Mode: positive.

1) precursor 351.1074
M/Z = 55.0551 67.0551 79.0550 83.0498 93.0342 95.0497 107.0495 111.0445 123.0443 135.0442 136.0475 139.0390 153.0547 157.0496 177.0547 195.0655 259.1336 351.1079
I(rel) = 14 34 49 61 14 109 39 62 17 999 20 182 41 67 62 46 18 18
ion = - - [C6H7+] [C5H7O+] - [C6H7O+] - [C6H7O2+] - [C8H7O2+] - [C7H7O3+] [C8H9O3+] [C7H9O4+] [C10H9O3+] [C10H11O4+] - [C17H19O8+ precursor]
Annotation?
Ion formula probably C17H19O8+. CE 27.5.

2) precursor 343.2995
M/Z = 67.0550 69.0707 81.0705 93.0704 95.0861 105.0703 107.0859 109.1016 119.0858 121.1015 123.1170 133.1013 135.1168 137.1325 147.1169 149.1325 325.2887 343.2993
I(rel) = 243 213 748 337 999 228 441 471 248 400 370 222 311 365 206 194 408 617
ion = [C5H7+] [C5H9+] [C6H9+] [C7H9+] [C7H11+] [C8H9+] [C8H11+] [C8H13+] [C9H11+] [C9H13+] [C9H15+] [C10H13+] [C10H15+] [C10H17+] [C11H15+] [C11H17+] - [C24H39O+ precursor]
Identity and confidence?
Composition C24H39O+; not identified further. Likely class: Steroids and steroid derivatives. CE 27.5.

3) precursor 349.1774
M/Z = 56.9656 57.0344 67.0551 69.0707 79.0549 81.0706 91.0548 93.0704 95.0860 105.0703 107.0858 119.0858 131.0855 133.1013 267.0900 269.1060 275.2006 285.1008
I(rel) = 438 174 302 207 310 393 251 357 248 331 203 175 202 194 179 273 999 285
ion = - [C3H5O+] [C5H7+] [C5H9+] [C6H7+] [C6H9+] [C7H7+] [C7H9+] [C7H11+] [C8H9+] [C8H11+] [C9H11+] [C10H11+] [C10H13+] - - [C18H27O2+ loss of H3KO2] -
Annotation?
Ion C18H30KO4+, likely [M+K]+ of C18H30O4; structure open. CE 27.5.

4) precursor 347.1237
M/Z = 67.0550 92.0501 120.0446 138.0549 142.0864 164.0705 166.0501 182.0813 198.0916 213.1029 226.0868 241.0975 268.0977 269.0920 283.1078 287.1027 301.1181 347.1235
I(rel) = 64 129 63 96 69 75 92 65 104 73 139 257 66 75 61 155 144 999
ion = [C5H7+] [C6H6N+] [C7H6NO+] [C7H8NO2+] [C7H12NO2+] [C9H10NO2+] [C8H8NO3+] [C9H12NO3+] [C13H12NO+] [C13H13N2O+] [C14H12NO2+] [C14H13N2O2+] [C16H14NO3+ loss of CH5NO3] [C15H13N2O3+ loss of C2H6O3] [C16H15N2O3+ loss of CH2O2 + H2O] [C15H15N2O4+ loss of C2H4O2] [C16H17N2O4+ loss of CH2O2] [C17H19N2O6+ precursor]
Best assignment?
Ion C17H19N2O6+, likely [M+H]+ of C17H18N2O6; structure open. CE 27.5.

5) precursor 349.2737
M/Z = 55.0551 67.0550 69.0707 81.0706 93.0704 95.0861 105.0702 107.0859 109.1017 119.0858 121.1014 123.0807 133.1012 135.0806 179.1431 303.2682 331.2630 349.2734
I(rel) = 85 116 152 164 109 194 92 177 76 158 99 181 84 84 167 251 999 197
ion = [C4H7+] [C5H7+] [C5H9+] [C6H9+] [C7H9+] [C7H11+] [C8H9+] [C8H11+] [C8H13+] [C9H11+] [C9H13+] [C8H11O+] [C10H13+] [C9H11O+] [C12H19O+] - [C22H35O2+ loss of H2O] [C22H37O3+ precursor]
Best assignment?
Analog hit: FA 18:3 | [M+H-H2O]+ | delta +88.0524 | +C4H8O2. Ion formula C22H37O3+. The scaffold is a hypothesis. CE 27.5.

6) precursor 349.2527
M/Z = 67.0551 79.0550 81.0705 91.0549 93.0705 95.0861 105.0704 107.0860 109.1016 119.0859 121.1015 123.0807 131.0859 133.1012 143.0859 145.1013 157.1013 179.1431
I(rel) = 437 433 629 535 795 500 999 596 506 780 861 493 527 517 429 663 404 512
ion = [C5H7+] [C6H7+] [C6H9+] [C7H7+] [C7H9+] [C7H11+] [C8H9+] [C8H11+] [C8H13+] [C9H11+] [C9H13+] [C8H11O+] [C10H11+] [C10H13+] [C11H11+] [C11H13+] [C12H13+] [C12H19O+]
Which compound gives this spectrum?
Composition C25H33O+; not identified further. CE 27.5.
Structure candidates, most likely first: CC(C=O)=CC=CC=C(C)C=CC=C(C)C=CC1C(C)=CC(O)CC1(C)C as [M+H-H2O]+: 9%; CC(C=O)=CC=CC=C(C)C=CC=C(C)C=CC1C(C)=CC=CC1(C)C as [M+H]+ (in silico): 4%; CC(C)=CC=CC(C)=CC=CC(C)=CC=CC=C(C)C=CC=C(C)C=O as [M+H]+ (in silico): 3%; other: 84%

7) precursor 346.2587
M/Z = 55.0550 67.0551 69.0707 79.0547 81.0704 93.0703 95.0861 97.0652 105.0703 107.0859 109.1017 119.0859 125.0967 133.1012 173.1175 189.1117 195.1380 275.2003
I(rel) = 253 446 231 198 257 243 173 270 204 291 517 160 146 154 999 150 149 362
ion = [C4H7+] [C5H7+] [C5H9+] [C6H7+] [C6H9+] [C7H9+] [C7H11+] [C6H9O+] [C8H9+] [C8H11+] [C8H13+] [C9H11+] [C8H13O+] [C10H13+] [C9H17O3+] [C9H17O4+] - [C18H27O2+ loss of H9NO3]
Best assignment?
Ion C18H36NO5+, likely [M+NH4]+ of C18H32O5; structure open. CE 27.5.

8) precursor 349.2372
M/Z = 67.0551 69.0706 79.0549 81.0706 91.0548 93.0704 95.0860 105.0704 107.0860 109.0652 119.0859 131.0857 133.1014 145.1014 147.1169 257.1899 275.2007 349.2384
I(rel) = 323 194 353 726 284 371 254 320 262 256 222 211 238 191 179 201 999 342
ion = [C5H7+] [C5H9+] [C6H7+] [C6H9+] [C7H7+] [C7H9+] [C7H11+] [C8H9+] [C8H11+] [C7H9O+] [C9H11+] [C10H11+] [C10H13+] [C11H13+] [C11H15+] [C18H25O+ loss of C3H8O3] [C18H27O2+ loss of C3H6O2] [C21H33O4+ precursor]
What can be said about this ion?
Composition C21H33O4+; not identified further. CE 27.5.
Structure candidates for C21H34O5 [M+H-H2O]+, most likely first: CCC=CCC1C(=O)C=CC1CCCCCCCC(=O)OCC(O)CO: 38%; other: 62%

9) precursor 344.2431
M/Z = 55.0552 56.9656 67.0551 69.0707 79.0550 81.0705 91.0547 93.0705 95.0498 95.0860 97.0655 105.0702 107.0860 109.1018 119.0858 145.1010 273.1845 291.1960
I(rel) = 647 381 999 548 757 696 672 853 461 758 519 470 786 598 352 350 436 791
ion = [C4H7+] - [C5H7+] [C5H9+] [C6H7+] [C6H9+] [C7H7+] [C7H9+] [C6H7O+] [C7H11+] [C6H9O+] [C8H9+] [C8H11+] [C8H13+] [C9H11+] [C11H13+] - [C18H27O3+ loss of 2 H2O + NH3]
Best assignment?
Ion C18H34NO5+, likely [M+NH4]+ of C18H30O5; structure open. CE 27.5.

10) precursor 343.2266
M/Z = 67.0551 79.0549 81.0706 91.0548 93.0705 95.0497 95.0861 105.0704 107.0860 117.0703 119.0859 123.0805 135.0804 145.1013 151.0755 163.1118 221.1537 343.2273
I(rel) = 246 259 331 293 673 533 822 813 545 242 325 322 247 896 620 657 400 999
ion = [C5H7+] [C6H7+] [C6H9+] [C7H7+] [C7H9+] [C6H7O+] [C7H11+] [C8H9+] [C8H11+] [C9H9+] [C9H11+] [C8H11O+] [C9H11O+] [C11H13+] [C9H11O2+] [C11H15O+] [C14H21O2+] [C22H31O3+ precursor]
Identity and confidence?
Composition C22H31O3+; not identified further. CE 27.5.

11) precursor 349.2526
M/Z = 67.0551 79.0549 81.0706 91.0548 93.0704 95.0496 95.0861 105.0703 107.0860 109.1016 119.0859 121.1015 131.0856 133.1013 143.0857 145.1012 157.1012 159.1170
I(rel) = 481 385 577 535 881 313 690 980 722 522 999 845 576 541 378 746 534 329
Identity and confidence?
Unassigned. CE 27.5.

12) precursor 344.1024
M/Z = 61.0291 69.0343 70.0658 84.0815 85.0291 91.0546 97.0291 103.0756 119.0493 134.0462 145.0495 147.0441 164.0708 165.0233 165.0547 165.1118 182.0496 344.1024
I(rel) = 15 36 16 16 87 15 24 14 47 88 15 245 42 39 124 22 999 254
ion = - - - - [C4H5O2+] - - - [C8H7O+] [C5H4N5+] - [C9H7O2+] [C9H10NO2+] - [C9H9O3+] - [C6H8N5S+] [C12H18N5O5S+ precursor]
Which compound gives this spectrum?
Ion C12H18N5O5S+, likely [M+H]+ of C12H17N5O5S; structure open. Likely class: Purine nucleosides. CE 27.5.
Structure candidates for C12H17N5O5S [M+H]+, most likely first: CSc1nc(N)c2ncn(C3OC(CO)C(O)C(O)C3O)c2n1 (in silico): 9%; CSc1nc(N)c2ncn(C3OC(C(O)CO)C(O)C3O)c2n1 (in silico): 7%; CSc1nc(N)nc2c1ncn2C1OC(CO)C(O)C(O)C1O (in silico): 4%; other: 80%

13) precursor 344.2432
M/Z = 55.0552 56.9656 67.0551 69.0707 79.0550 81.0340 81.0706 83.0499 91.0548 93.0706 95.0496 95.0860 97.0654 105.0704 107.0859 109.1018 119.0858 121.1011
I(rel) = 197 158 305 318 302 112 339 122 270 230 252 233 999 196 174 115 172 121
ion = [C4H7+] - [C5H7+] [C5H9+] [C6H7+] [C5H5O+] [C6H9+] [C5H7O+] [C7H7+] [C7H9+] [C6H7O+] [C7H11+] [C6H9O+] [C8H9+] [C8H11+] [C8H13+] [C9H11+] [C9H13+]
Best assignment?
Ion C18H34NO5+, likely [M+NH4]+ of C18H30O5; structure open. CE 27.5.

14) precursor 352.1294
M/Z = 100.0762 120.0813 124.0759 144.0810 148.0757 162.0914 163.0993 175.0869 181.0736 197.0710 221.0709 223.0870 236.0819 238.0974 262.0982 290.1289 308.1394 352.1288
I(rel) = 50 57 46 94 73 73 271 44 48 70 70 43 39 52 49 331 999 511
ion = [C5H10NO+] [C8H10N+] [C7H10NO+] [C10H10N+] [C9H10NO+] [C10H12NO+] [C10H13NO+•] [C10H11N2O+] - [C12H9N2O+] [C14H9N2O+] [C14H11N2O+] - [C14H12N3O+] [C16H12N3O+ loss of C3H6O3] [C18H16N3O+ loss of CH2O3] [C18H18N3O2+ loss of CO2] [C19H18N3O4+ precursor]
Identity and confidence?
Ion C19H18N3O4+, likely [M+H]+ of C19H17N3O4; structure open. CE 27.5.

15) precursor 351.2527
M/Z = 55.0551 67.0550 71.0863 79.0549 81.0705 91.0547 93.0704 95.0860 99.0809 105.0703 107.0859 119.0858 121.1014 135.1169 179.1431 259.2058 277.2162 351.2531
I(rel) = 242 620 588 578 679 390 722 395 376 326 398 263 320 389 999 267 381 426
ion = [C4H7+] [C5H7+] [C5H11+] [C6H7+] [C6H9+] [C7H7+] [C7H9+] [C7H11+] [C6H11O+] [C8H9+] [C8H11+] [C9H11+] [C9H13+] [C10H15+] [C12H19O+] [C18H27O+ loss of C3H8O3] [C18H29O2+ loss of C3H6O2] [C21H35O4+ precursor]
What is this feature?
Composition C21H35O4+; not identified further. CE 27.5.

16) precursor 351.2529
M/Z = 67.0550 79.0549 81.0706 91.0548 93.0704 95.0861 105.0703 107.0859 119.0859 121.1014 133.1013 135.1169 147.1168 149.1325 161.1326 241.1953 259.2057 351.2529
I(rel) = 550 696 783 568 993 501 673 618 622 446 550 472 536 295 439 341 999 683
ion = [C5H7+] [C6H7+] [C6H9+] [C7H7+] [C7H9+] [C7H11+] [C8H9+] [C8H11+] [C9H11+] [C9H13+] [C10H13+] [C10H15+] [C11H15+] [C11H17+] [C12H17+] [C18H25+] [C18H27O+ loss of C3H8O3] [C21H35O4+ precursor]
Identity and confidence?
Composition C21H35O4+; not identified further. CE 27.5.

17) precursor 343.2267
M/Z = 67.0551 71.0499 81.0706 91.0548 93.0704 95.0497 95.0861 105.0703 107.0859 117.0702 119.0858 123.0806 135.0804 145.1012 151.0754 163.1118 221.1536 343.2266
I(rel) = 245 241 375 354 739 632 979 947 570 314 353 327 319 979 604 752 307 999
ion = [C5H7+] [C4H7O+] [C6H9+] [C7H7+] [C7H9+] [C6H7O+] [C7H11+] [C8H9+] [C8H11+] [C9H9+] [C9H11+] [C8H11O+] [C9H11O+] [C11H13+] [C9H11O2+] [C11H15O+] [C14H21O2+] [C22H31O3+ precursor]
What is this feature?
Composition C22H31O3+; not identified further. CE 27.5.

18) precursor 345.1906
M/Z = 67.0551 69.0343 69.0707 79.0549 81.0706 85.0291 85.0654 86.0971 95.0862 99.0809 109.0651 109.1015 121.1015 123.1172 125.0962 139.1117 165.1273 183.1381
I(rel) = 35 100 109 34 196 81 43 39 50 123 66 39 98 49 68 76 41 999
ion = [C5H7+] [C4H5O+] [C5H9+] [C6H7+] [C6H9+] [C4H5O2+] [C5H9O+] - [C7H11+] - [C7H9O+] [C8H13+] [C9H13+] [C9H15+] - - [C11H17O+] [C11H19O2+]
Annotation?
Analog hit: Megastigm-5-en-4-one 9-glucoside | CC1=C(CCC(C)OC2OC(CO)C(O)C(O)C2O)C(C)(C)CCC1=O | [M+H]+ | delta -28.0313 | -C2H4. So [M+H]+ of C17H28O7. The formula is firmer than the structure. CE 27.5.

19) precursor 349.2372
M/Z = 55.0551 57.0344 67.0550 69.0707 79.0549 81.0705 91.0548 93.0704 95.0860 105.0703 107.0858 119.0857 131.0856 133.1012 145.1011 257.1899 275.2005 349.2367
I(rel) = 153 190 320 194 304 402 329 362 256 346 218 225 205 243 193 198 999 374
ion = [C4H7+] [C3H5O+] [C5H7+] [C5H9+] [C6H7+] [C6H9+] [C7H7+] [C7H9+] [C7H11+] [C8H9+] [C8H11+] [C9H11+] [C10H11+] [C10H13+] [C11H13+] [C18H25O+ loss of C3H8O3] [C18H27O2+ loss of C3H6O2] [C21H33O4+ precursor]
What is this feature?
Composition C21H33O4+; not identified further. CE 27.5.
Structure candidates for C21H34O5 [M+H-H2O]+, most likely first: CCC=CCC1C(=O)C=CC1CCCCCCCC(=O)OCC(O)CO: 38%; other: 62%

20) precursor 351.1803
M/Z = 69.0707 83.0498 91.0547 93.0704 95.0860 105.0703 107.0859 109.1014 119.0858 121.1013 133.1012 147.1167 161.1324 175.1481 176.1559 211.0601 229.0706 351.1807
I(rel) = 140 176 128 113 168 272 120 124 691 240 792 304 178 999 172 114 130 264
ion = [C5H9+] [C5H7O+] [C7H7+] [C7H9+] [C7H11+] [C8H9+] [C8H11+] [C8H13+] [C9H11+] [C9H13+] [C10H13+] [C11H15+] [C12H17+] [C13H19+] [C13H20+•] [C10H11O5+] [C10H13O6+] [C19H27O6+ precursor]
Identity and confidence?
Composition C19H27O6+; not identified further. CE 27.5.

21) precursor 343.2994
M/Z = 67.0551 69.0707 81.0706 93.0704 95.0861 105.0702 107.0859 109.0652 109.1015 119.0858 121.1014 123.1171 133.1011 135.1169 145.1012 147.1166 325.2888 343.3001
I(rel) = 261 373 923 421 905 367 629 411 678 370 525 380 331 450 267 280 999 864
ion = [C5H7+] [C5H9+] [C6H9+] [C7H9+] [C7H11+] [C8H9+] [C8H11+] [C7H9O+] [C8H13+] [C9H11+] [C9H13+] [C9H15+] [C10H13+] [C10H15+] [C11H13+] [C11H15+] [C24H37+ loss of H2O] [C24H39O+ precursor]
What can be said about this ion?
Composition C24H39O+; not identified further. CE 27.5.

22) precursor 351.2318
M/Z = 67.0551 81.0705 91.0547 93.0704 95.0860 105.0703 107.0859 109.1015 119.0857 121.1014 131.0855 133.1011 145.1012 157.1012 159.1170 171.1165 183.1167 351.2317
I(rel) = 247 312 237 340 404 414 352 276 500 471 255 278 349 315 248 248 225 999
ion = [C5H7+] [C6H9+] [C7H7+] [C7H9+] [C7H11+] [C8H9+] [C8H11+] [C8H13+] [C9H11+] [C9H13+] [C10H11+] [C10H13+] [C11H13+] [C12H13+] [C12H15+] [C13H15+] [C14H15+] [C24H31O2+ precursor]
Which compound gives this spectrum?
Composition C24H31O2+; not identified further. CE 27.5.
Structure candidates, most likely first: Bufalin, CC12CCC(O)CC1CCC1C2CCC2(C)C(c3ccc(=O)oc3)CCC12O as [M+H-2H2O]+: 7%; CC1=CC2=CCC3C(C(O)CC4(C)C3C3CC3C43CCC(=O)O3)C2(C)CC1 as [M+H-H2O]+: 4%; other: 89%

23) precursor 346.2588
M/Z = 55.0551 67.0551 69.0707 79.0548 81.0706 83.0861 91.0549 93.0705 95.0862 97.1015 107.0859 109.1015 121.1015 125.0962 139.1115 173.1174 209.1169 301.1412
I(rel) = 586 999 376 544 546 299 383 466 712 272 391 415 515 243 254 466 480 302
ion = [C4H7+] [C5H7+] [C5H9+] [C6H7+] [C6H9+] [C6H11+] [C7H7+] [C7H9+] [C7H11+] [C7H13+] [C8H11+] [C8H13+] [C9H13+] [C8H13O+] [C9H15O+] [C9H17O3+] - -
Best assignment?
Ion C18H36NO5+, likely [M+NH4]+ of C18H32O5; structure open. CE 27.5.

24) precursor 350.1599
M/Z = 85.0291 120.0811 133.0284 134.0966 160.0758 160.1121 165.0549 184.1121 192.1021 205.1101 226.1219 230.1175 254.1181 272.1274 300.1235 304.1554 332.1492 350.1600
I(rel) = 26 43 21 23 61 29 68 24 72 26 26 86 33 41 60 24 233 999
ion = [C4H5O2+] [C8H10N+] [C8H5O2+] [C9H12N+] [C10H10NO+] [C11H14N+] [C9H9O3+] [C13H14N+] [C11H14NO2+] [C12H15NO2+•] - [C14H16NO2+] [C16H16NO2+ loss of C2H8O4] - [C17H18NO4+ loss of CH6O2] [C17H22NO4+ loss of CH2O2] [C18H22NO5+ loss of H2O] [C18H24NO6+ precursor]
Annotation?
Ion C18H24NO6+, likely [M+H]+ of C18H23NO6; structure open. CE 27.5.

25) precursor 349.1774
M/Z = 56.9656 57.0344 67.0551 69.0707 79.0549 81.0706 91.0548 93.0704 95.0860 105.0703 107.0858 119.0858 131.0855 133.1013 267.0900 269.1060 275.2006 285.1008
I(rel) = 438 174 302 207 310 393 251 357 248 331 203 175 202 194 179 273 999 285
ion = - [C3H5O+] [C5H7+] [C5H9+] [C6H7+] [C6H9+] [C7H7+] [C7H9+] [C7H11+] [C8H9+] [C8H11+] [C9H11+] [C10H11+] [C10H13+] - - [C18H27O2+ loss of H3KO2] -
Which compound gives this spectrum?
Ion C18H30KO4+, likely [M+K]+ of C18H30O4; structure open. CE 27.5.

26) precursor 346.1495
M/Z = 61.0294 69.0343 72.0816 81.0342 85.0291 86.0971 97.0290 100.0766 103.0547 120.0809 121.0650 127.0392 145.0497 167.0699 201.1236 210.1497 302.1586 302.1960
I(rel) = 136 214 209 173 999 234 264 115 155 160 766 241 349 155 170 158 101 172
ion = [C2H5O2+] [C4H5O+] - [C5H5O+] [C4H5O2+] - [C5H5O2+] - [C8H7+] - [C8H9O+] [C6H7O3+] [C6H9O4+] [C9H11O3+] - [C12H20NO2+] - -
Annotation?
Composition C15H24NO8+; not identified further. CE 27.5.

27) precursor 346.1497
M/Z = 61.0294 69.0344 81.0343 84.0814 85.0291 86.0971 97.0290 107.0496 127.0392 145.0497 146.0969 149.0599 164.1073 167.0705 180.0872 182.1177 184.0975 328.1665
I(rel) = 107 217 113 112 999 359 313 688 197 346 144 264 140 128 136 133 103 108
ion = [C2H5O2+] [C4H5O+] [C5H5O+] - [C4H5O2+] - [C5H5O2+] [C7H7O+] [C6H7O3+] [C6H9O4+] - [C9H9O2+] [C10H14NO+] [C9H11O3+] [C6H14NO5+] [C10H16NO2+] [C9H14NO3+] -
Annotation?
Composition C15H24NO8+; not identified further. Likely class: Organooxygen compounds. CE 27.5.

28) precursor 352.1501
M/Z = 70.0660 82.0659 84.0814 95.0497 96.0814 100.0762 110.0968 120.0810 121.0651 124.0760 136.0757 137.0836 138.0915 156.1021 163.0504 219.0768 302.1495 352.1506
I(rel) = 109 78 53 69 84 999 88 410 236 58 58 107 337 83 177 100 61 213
ion = [C4H8N+] [C5H8N+] [C5H10N+] [C6H7O+] [C6H10N+] [C5H10NO+] [C7H12N+] [C8H10N+] [C8H9O+] [C7H10NO+] [C8H10NO+] [C8H11NO+•] [C8H12NO+] [C8H14NO2+] [C8H7N2O2+] [C11H11N2O3+] - [C16H22N3O6+ precursor]
What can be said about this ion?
Ion C16H22N3O6+, likely [M+H]+ of C16H21N3O6; structure open. CE 27.5.

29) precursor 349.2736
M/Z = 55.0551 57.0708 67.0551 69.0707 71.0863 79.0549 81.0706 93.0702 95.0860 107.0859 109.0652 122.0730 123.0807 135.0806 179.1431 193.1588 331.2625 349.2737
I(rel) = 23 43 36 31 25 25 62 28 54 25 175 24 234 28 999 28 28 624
ion = - [C4H9+] - - - - [C6H9+] - [C7H11+] - [C7H9O+] - [C8H11O+] - [C12H19O+] - - [C22H37O3+ precursor]
What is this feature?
Composition C22H37O3+; not identified further. Likely class: Fatty Acyls. CE 27.5.

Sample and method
Organism listed for the study: Hydrangea macrophylla
MS platform: Q Exactive
Data set: Reference metabolome of Hydrangea macrophylla, several tissues, redundant spectra removed
